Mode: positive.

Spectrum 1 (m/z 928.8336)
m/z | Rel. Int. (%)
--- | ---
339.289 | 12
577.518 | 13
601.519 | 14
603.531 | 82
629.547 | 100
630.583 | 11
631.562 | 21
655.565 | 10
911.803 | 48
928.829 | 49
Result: [M+NH4]+ of TG 56:4, C59H106O6 (rule-based lipid annotation). Sum composition; the individual chains are not resolved. Observed at 10.7 min.
Peaks:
- 928.829 = C59H110NO6+ precursor
- 911.803 = C59H107O6+
- 655.565 = C43H75O4+
- 631.562 = C41H75O4+
- 630.583 = C41H76NO3+
- 629.547 = C41H73O4+
- 603.531 = C39H71O4+
- 601.519 = C39H69O4+
- 577.518 = C37H69O4+
- 339.289 = C21H39O3+

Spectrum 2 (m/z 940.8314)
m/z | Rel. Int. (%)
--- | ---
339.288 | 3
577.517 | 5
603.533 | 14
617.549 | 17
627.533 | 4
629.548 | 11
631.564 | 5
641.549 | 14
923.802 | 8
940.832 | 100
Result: triacylglycerol; TG 57:5; C60H106O6; [M+NH4]+. Observed at 10.7 min.
Peaks:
- 940.832 = C60H110NO6+ precursor
- 923.802 = C60H107O6+
- 641.549 = C42H73O4+
- 631.564 = C41H75O4+
- 629.548 = C41H73O4+
- 627.533 = C41H71O4+
- 617.549 = C40H73O4+
- 603.533 = C39H71O4+
- 577.517 = C37H69O4+
- 339.288 = C21H39O3+

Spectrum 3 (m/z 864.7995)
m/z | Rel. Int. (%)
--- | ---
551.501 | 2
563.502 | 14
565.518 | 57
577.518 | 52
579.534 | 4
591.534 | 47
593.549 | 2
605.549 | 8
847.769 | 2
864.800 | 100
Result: [M+NH4]+ of TG 51:1, C54H102O6 (rule-based lipid annotation). Only the total of carbons and double bonds is known. Observed at 10.7 min.
Peaks:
- 864.800 = C54H106NO6+ precursor
- 605.549 = C39H73O4+
- 593.549 = C38H73O4+
- 591.534 = C38H71O4+
- 579.534 = C37H71O4+
- 577.518 = C37H69O4+
- 565.518 = C36H69O4+
- 563.502 = C36H67O4+

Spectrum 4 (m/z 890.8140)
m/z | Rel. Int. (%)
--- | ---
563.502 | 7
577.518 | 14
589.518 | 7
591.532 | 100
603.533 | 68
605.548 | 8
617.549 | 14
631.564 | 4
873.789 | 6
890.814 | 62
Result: Lipid: TG 53:2 (C56H104O6, [M+NH4]+). Only the total of carbons and double bonds is known. Observed at 10.7 min.
Peaks:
- 890.814 = C56H108NO6+ precursor
- 873.789 = C56H105O6+
- 631.564 = C41H75O4+
- 617.549 = C40H73O4+
- 605.548 = C39H73O4+
- 603.533 = C39H71O4+
- 591.532 = C38H71O4+
- 589.518 = C38H69O4+
- 577.518 = C37H69O4+
- 563.502 = C36H67O4+

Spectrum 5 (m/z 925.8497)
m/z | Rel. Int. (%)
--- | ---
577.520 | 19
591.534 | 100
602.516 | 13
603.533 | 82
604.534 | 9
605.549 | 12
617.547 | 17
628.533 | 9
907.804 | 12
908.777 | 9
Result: Unknown. Observed at 10.7 min.

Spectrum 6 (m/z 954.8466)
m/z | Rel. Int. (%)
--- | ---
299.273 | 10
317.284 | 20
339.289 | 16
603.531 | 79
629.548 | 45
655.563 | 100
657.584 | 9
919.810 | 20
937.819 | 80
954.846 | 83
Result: [M+NH4]+ of TG 58:5, C61H108O6 (rule-based lipid annotation). Only the total of carbons and double bonds is known. Observed at 10.7 min.
Peaks:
- 954.846 = C61H112NO6+ precursor
- 937.819 = C61H109O6+
- 919.810 = C61H107O5+
- 657.584 = C43H77O4+
- 655.563 = C43H75O4+
- 629.548 = C41H73O4+
- 603.531 = C39H71O4+
- 339.289 = C21H39O3+
- 317.284 = C22H37O+
- 299.273 = C22H35+

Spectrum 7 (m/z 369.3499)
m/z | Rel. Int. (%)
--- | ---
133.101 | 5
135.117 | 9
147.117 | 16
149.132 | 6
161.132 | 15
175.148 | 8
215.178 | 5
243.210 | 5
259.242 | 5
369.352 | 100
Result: Ion formula C27H45+; adduct and structure open. Class: Steroids and steroid derivatives. Observed at 10.7 min.
Peaks:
- 369.352 = C27H45+ precursor
- 259.242 = C19H31+
- 243.210 = C18H27+
- 215.178 = C16H23+
- 175.148 = C13H19+
- 161.132 = C12H17+
- 149.132 = C11H17+
- 147.117 = C11H15+
- 135.117 = C10H15+
- 133.101 = C10H13+

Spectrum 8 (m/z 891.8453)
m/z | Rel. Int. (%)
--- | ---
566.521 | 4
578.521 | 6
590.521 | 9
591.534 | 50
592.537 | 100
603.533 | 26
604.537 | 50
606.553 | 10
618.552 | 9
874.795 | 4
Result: Best formula C56H107NO5 as [M+NH4]+; not identified further. Observed at 10.7 min.
Peaks:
- 604.537 = C39H72O4+•
- 591.534 = C38H71O4+

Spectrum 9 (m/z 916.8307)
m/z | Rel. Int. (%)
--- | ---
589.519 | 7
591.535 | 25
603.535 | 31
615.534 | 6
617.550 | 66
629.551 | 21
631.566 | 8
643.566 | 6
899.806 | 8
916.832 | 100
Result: Lipid: TG 55:3 (C58H106O6, [M+NH4]+). Only the total of carbons and double bonds is known. Observed at 10.7 min.
Peaks:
- 916.832 = C58H110NO6+ precursor
- 899.806 = C58H107O6+
- 643.566 = C42H75O4+
- 631.566 = C41H75O4+
- 629.551 = C41H73O4+
- 617.550 = C40H73O4+
- 615.534 = C40H71O4+
- 603.535 = C39H71O4+
- 591.535 = C38H71O4+
- 589.519 = C38H69O4+

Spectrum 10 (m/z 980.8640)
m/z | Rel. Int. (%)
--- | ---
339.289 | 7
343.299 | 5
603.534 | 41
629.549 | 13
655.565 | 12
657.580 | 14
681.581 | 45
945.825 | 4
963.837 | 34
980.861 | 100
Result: triacylglycerol; TG 60:6; C63H110O6; [M+NH4]+. Sum composition; the individual chains are not resolved. Observed at 10.8 min.
Peaks:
- 980.861 = C63H114NO6+ precursor
- 963.837 = C63H111O6+
- 945.825 = C63H109O5+
- 681.581 = C45H77O4+
- 657.580 = C43H77O4+
- 655.565 = C43H75O4+
- 629.549 = C41H73O4+
- 603.534 = C39H71O4+
- 343.299 = C24H39O+
- 339.289 = C21H39O3+

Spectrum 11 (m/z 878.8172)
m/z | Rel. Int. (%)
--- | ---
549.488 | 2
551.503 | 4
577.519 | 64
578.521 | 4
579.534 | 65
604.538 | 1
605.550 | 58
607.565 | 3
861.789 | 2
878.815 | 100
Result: Lipid: TG 52:1 (C55H104O6, [M+NH4]+). Only the total of carbons and double bonds is known. Observed at 10.8 min.
Peaks:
- 878.815 = C55H108NO6+ precursor
- 607.565 = C39H75O4+
- 605.550 = C39H73O4+
- 579.534 = C37H71O4+
- 577.519 = C37H69O4+
- 551.503 = C35H67O4+

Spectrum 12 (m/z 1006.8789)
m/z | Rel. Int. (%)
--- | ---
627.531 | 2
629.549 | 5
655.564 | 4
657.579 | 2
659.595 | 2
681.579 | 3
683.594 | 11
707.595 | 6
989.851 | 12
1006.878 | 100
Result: [M+NH4]+ of TG 62:7, C65H112O6 (rule-based lipid annotation). Only the total of carbons and double bonds is known. Observed at 10.9 min.
Peaks:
- 1006.878 = C65H116NO6+ precursor
- 989.851 = C65H113O6+
- 707.595 = C47H79O4+
- 683.594 = C45H79O4+
- 681.579 = C45H77O4+
- 659.595 = C43H79O4+
- 657.579 = C43H77O4+
- 655.564 = C43H75O4+
- 629.549 = C41H73O4+
- 627.531 = C41H71O4+

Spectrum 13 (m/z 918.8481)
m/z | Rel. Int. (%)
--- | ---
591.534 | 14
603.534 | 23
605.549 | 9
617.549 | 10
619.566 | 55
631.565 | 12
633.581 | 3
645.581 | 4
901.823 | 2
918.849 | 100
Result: Lipid: TG 55:2 (C58H108O6, [M+NH4]+). Only the total of carbons and double bonds is known. Observed at 10.9 min.
Peaks:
- 918.849 = C58H112NO6+ precursor
- 901.823 = C58H109O6+
- 645.581 = C42H77O4+
- 633.581 = C41H77O4+
- 631.565 = C41H75O4+
- 619.566 = C40H75O4+
- 617.549 = C40H73O4+
- 605.549 = C39H73O4+
- 603.534 = C39H71O4+
- 591.534 = C38H71O4+

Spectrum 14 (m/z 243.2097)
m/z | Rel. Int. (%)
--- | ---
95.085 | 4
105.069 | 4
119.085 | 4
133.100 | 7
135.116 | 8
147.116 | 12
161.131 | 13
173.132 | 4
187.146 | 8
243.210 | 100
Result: Ion formula C18H27+; adduct and structure open. Observed at 10.9 min.
Peaks:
- 243.210 = C18H27+ precursor
- 187.146 = C14H19+
- 173.132 = C13H17+
- 161.131 = C12H17+
- 147.116 = C11H15+
- 135.116 = C10H15+
- 133.100 = C10H13+
- 119.085 = C9H11+
- 105.069 = C8H9+
- 95.085 = C7H11+

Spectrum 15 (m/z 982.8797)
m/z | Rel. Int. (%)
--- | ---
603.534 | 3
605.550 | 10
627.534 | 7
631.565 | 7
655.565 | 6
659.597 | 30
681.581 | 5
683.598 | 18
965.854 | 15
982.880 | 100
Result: Lipid: TG 60:5 (C63H112O6, [M+NH4]+). Sum composition; the individual chains are not resolved. Observed at 11.0 min.
Peaks:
- 982.880 = C63H116NO6+ precursor
- 965.854 = C63H113O6+
- 683.598 = C45H79O4+
- 681.581 = C45H77O4+
- 659.597 = C43H79O4+
- 655.565 = C43H75O4+
- 631.565 = C41H75O4+
- 627.534 = C41H71O4+
- 605.550 = C39H73O4+
- 603.534 = C39H71O4+

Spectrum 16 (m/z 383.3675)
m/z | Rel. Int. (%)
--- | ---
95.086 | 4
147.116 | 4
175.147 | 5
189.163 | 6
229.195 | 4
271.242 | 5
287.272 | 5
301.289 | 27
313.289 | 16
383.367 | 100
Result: Ion formula C28H47+; adduct and structure open. Class: Steroids and steroid derivatives. Observed at 11.0 min.
Peaks:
- 383.367 = C28H47+ precursor
- 313.289 = C23H37+
- 301.289 = C22H37+
- 287.272 = C21H35+
- 271.242 = C20H31+
- 229.195 = C17H25+
- 189.163 = C14H21+
- 175.147 = C13H19+
- 147.116 = C11H15+
- 95.086 = C7H11+

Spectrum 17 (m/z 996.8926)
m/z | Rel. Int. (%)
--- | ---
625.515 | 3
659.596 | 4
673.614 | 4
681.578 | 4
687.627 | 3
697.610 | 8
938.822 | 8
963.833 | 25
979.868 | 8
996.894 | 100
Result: Level 3: TG 61:5 | C64H114O6 | [M+NH4]+. Observed at 11.0 min.
Peaks:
- 996.894 = C64H118NO6+ precursor
- 979.868 = C64H115O6+
- 938.822 = C61H110O6+•
- 697.610 = C46H81O4+
- 687.627 = C45H83O4+
- 681.578 = C45H77O4+
- 673.614 = C44H81O4+
- 659.596 = C43H79O4+
- 625.515 = C41H69O4+

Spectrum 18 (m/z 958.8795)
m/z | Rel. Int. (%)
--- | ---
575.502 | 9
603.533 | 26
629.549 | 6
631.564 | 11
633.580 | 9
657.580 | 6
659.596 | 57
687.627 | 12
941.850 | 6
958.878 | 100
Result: triacylglycerol; TG 58:3; C61H112O6; [M+NH4]+. Sum composition; the individual chains are not resolved. Observed at 11.1 min.
Peaks:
- 958.878 = C61H116NO6+ precursor
- 941.850 = C61H113O6+
- 687.627 = C45H83O4+
- 659.596 = C43H79O4+
- 657.580 = C43H77O4+
- 633.580 = C41H77O4+
- 631.564 = C41H75O4+
- 629.549 = C41H73O4+
- 603.533 = C39H71O4+
- 575.502 = C37H67O4+

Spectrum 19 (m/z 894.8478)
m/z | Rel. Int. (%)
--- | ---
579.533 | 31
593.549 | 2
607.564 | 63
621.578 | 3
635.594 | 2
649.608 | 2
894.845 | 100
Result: Level 3: TG 53:0 | C56H108O6 | [M+NH4]+. Only the total of carbons and double bonds is known. Observed at 11.1 min.
Peaks:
- 894.845 = C56H112NO6+ precursor
- 621.578 = C40H77O4+
- 607.564 = C39H75O4+
- 579.533 = C37H71O4+

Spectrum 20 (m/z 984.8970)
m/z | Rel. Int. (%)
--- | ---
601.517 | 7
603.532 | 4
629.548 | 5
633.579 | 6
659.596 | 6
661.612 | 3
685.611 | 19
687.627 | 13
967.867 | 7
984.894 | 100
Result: Level 3: TG 60:4 | C63H114O6 | [M+NH4]+. Observed at 11.1 min.
Peaks:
- 984.894 = C63H118NO6+ precursor
- 967.867 = C63H115O6+
- 687.627 = C45H83O4+
- 685.611 = C45H81O4+
- 661.612 = C43H81O4+
- 659.596 = C43H79O4+
- 633.579 = C41H77O4+
- 629.548 = C41H73O4+
- 603.532 = C39H71O4+
- 601.517 = C39H69O4+

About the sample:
Species: Homo sapiens
Treatment: oleic acid
Strain: Huh7 Lok cell line
Genotype: GCKR P446L variant overexpression
Dose: 200 uM
Material: cells
Time: 24 h
Medium: delipidated serum DMEM
Method: QTOF positive mode
Title: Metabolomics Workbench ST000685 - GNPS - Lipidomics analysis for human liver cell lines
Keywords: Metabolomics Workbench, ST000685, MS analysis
